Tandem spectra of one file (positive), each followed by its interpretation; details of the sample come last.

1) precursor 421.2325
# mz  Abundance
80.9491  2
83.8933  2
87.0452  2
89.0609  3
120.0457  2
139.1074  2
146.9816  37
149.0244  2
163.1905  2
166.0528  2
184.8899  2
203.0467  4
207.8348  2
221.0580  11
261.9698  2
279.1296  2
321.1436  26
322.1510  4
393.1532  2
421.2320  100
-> Ion C18H39NaO7P+, likely [M+Na]+ of C18H39O7P; structure open. Likely class: Organic phosphoric acids and derivatives. Retention 4.1 min.
Annotated peaks: 421.2320 C18H39NaO7P+ (precursor); 321.1436 C12H27NaO6P+; 146.9816 C2H5NaO4P+; 87.0452 C4H7O2+

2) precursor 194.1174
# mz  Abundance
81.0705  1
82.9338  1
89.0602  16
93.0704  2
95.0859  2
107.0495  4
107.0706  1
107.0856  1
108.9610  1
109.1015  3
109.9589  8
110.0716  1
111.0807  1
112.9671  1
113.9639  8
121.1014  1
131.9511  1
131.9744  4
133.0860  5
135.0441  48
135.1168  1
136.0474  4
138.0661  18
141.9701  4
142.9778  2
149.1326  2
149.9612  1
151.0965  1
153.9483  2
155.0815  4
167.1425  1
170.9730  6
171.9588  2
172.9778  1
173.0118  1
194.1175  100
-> Composition C11H16NO2+; not identified further. Retention 4.1 min.
Annotated peaks: 194.1175 C11H16NO2+ (precursor); 135.0441 C8H7O2+ (loss of C3H9N); 109.1015 C8H13+ (loss of C3H3NO2); 107.0495 C7H7O+ (loss of C4H9NO)

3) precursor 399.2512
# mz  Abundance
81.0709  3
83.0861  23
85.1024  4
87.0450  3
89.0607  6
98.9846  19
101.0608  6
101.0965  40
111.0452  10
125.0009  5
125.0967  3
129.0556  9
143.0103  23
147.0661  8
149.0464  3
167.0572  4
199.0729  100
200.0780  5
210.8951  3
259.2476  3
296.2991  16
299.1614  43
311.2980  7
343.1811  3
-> Level 3: C18H39O7P | [M+H]+ | Tri(butoxyethyl)phosphate or isomer | CCCCOCCOP(=O)(OCCOCCCC)OCCOCCCC. Retention 4.1 min.
Annotated peaks: 299.1614 C12H28O6P+; 199.0729 C6H16O5P+; 143.0103 C2H8O5P+; 125.0009 C2H6O4P+; 101.0965 C6H13O+; 98.9846 H4O4P+; 83.0861 C6H11+

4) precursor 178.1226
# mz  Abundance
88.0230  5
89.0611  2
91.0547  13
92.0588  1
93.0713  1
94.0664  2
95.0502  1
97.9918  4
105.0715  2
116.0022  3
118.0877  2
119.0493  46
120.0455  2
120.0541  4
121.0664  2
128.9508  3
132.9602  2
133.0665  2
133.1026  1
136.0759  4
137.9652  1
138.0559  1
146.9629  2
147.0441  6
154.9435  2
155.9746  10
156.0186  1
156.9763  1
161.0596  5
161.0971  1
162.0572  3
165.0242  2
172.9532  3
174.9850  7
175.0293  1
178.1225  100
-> Composition C11H16NO+; not identified further. Retention 4.1 min.
Annotated peaks: 178.1225 C11H16NO+ (precursor); 136.0759 C8H10NO+ (loss of C3H6); 119.0493 C8H7O+ (loss of C3H9N); 91.0547 C7H7+ (loss of C4H9NO)

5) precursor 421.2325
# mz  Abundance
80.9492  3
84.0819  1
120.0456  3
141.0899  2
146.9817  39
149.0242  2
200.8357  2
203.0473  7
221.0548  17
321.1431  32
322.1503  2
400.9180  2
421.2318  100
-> Ion C18H39NaO7P+, likely [M+Na]+ of C18H39O7P; structure open. Retention 4.2 min.
Annotated peaks: 421.2318 C18H39NaO7P+ (precursor); 321.1431 C12H27NaO6P+; 221.0548 C6H15NaO5P+; 146.9817 C2H5NaO4P+

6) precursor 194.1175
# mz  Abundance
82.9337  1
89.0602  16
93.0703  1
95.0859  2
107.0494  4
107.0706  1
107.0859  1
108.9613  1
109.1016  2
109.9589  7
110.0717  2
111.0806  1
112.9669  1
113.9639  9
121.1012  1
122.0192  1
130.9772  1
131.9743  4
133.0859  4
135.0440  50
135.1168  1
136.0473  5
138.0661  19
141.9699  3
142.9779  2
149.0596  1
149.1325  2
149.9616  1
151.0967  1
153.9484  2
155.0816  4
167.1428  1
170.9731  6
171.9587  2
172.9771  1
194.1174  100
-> Composition C11H16NO2+; not identified further. Retention 4.2 min.
Annotated peaks: 194.1174 C11H16NO2+ (precursor); 135.0440 C8H7O2+ (loss of C3H9N); 109.1016 C8H13+ (loss of C3H3NO2); 107.0494 C7H7O+ (loss of C4H9NO)

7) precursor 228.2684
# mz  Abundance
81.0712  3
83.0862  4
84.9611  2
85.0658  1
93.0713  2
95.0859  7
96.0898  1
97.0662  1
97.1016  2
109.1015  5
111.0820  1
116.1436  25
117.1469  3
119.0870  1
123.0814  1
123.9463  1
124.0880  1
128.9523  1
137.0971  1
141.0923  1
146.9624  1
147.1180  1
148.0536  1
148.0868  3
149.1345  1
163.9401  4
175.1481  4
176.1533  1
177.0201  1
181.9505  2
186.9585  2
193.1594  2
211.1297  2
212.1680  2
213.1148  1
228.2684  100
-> Composition C15H34N+; not identified further. Retention 4.2 min.
Annotated peaks: 228.2684 C15H34N+ (precursor); 116.1436 C7H18N+; 97.1016 C7H13+; 83.0862 C6H11+

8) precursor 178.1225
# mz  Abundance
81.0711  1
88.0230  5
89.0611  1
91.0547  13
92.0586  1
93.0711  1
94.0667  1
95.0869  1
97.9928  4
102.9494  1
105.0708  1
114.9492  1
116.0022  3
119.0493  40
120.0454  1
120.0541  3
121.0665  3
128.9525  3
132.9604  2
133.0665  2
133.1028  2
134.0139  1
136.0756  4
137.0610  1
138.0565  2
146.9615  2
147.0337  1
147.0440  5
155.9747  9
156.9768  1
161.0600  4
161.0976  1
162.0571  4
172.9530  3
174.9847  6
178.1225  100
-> Composition C11H16NO+; not identified further. Retention 4.2 min.
Annotated peaks: 178.1225 C11H16NO+ (precursor); 136.0756 C8H10NO+ (loss of C3H6); 119.0493 C8H7O+ (loss of C3H9N); 91.0547 C7H7+ (loss of C4H9NO)
Structure candidates for C11H16NO [M]+, most likely first: trimethyl(phenacyl)azanium, C[N+](C)(C)CC(=O)c1ccccc1, p=0.15; [(E)-2-(4-hydroxyphenyl)ethenyl]-trimethylazanium, C[N+](C)(C)C=Cc1ccc(O)cc1, p=0.05; trimethyl-(4-methylbenzoyl)azanium, Cc1ccc(C(=O)[N+](C)(C)C)cc1, p=0.03; other, p=0.77

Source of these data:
Instrument: Q Exactive
Run type: blank
Project: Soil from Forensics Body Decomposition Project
